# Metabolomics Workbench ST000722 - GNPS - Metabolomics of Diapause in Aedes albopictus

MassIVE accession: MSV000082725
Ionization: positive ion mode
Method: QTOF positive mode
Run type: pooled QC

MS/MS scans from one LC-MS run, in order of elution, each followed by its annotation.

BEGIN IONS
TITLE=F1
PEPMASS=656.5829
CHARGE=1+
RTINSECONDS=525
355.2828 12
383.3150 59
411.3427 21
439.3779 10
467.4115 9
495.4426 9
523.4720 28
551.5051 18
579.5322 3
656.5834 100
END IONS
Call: Ion formula probably C39H78NO6+.
Peak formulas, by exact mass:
  355.2828: C21H39O4+
  383.3150: C23H43O4+
  439.3779: C27H51O4+
  467.4115: C29H55O4+
  495.4426: C31H59O4+
  523.4720: C33H63O4+
  551.5051: C35H67O4+
  579.5322: C37H71O4+
  656.5834: C39H78NO6+ precursor

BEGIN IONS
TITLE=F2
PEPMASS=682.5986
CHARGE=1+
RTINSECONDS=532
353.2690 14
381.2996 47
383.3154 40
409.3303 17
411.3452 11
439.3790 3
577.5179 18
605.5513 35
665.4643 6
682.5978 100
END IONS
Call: Ion formula probably C41H80NO6+.
Peak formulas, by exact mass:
  353.2690: C21H37O4+
  381.2996: C23H41O4+
  383.3154: C23H43O4+
  409.3303: C25H45O4+
  411.3452: C25H47O4+
  439.3790: C27H51O4+
  577.5179: C37H69O4+
  605.5513: C39H73O4+
  682.5978: C41H80NO6+ precursor

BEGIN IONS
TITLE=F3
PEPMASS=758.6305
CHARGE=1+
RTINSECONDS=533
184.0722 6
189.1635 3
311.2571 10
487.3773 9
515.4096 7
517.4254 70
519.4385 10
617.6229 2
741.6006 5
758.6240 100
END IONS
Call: [M+NH4]+ of TG 44:5, C47H80O6 (rule-based lipid annotation).
Peak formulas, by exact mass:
  189.1635: C14H21+
  311.2571: C19H35O3+
  487.3773: C31H51O4+
  515.4096: C33H55O4+
  517.4254: C33H57O4+
  519.4385: C33H59O4+
  741.6006: C47H81O6+
  758.6240: C47H84NO6+ precursor

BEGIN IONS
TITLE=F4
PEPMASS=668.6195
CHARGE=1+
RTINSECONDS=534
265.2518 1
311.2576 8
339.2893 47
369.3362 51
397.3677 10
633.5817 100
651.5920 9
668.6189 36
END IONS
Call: diacylglycerol; DG 18:1_20:0; C41H78O5; [M+NH4]+.
Peak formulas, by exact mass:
  311.2576: C19H35O3+
  339.2893: C21H39O3+
  369.3362: C23H45O3+
  397.3677: C25H49O3+
  633.5817: C41H77O4+
  651.5920: C41H79O5+
  668.6189: C41H82NO5+ precursor

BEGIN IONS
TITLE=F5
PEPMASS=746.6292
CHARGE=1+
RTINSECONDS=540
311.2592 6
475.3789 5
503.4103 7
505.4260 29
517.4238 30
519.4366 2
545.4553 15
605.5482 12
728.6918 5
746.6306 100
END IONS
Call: Lipid: TG 43:4 (C46H80O6, [M+NH4]+).
Peak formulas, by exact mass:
  311.2592: C19H35O3+
  475.3789: C30H51O4+
  503.4103: C32H55O4+
  505.4260: C32H57O4+
  517.4238: C33H57O4+
  545.4553: C35H61O4+
  605.5482: C39H73O4+
  746.6306: C46H84NO6+ precursor

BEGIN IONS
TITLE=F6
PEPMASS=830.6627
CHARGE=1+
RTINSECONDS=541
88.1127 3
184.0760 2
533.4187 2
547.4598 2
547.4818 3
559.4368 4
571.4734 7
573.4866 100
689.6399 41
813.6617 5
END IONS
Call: Fragments are those of a phosphatidylethanolamine. Mass fits PE 42:1, C47H92NO8P, as [M+H]+.
Peak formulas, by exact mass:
  689.6399: C45H85O4+

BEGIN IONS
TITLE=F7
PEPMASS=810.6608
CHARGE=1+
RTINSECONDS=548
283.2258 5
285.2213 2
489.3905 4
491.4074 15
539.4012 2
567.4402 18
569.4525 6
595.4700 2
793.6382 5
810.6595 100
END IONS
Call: triacylglycerol; TG 48:7; C51H84O6; [M+NH4]+.
Peak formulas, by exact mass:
  283.2258: C17H31O3+
  285.2213: C20H29O+
  491.4074: C31H55O4+
  567.4402: C37H59O4+
  595.4700: C39H63O4+
  793.6382: C51H85O6+
  810.6595: C51H88NO6+ precursor

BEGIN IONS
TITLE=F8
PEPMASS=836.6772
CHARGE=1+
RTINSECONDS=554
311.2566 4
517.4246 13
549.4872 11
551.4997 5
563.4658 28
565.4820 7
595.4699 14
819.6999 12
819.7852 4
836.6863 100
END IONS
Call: Lipid: TG 50:8 (C53H86O6, [M+NH4]+). Only the total of carbons and double bonds is known.
Peak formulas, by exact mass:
  311.2566: C19H35O3+
  517.4246: C33H57O4+
  549.4872: C35H65O4+
  551.4997: C35H67O4+
  563.4658: C35H63O5+
  565.4820: C35H65O5+
  595.4699: C39H63O4+
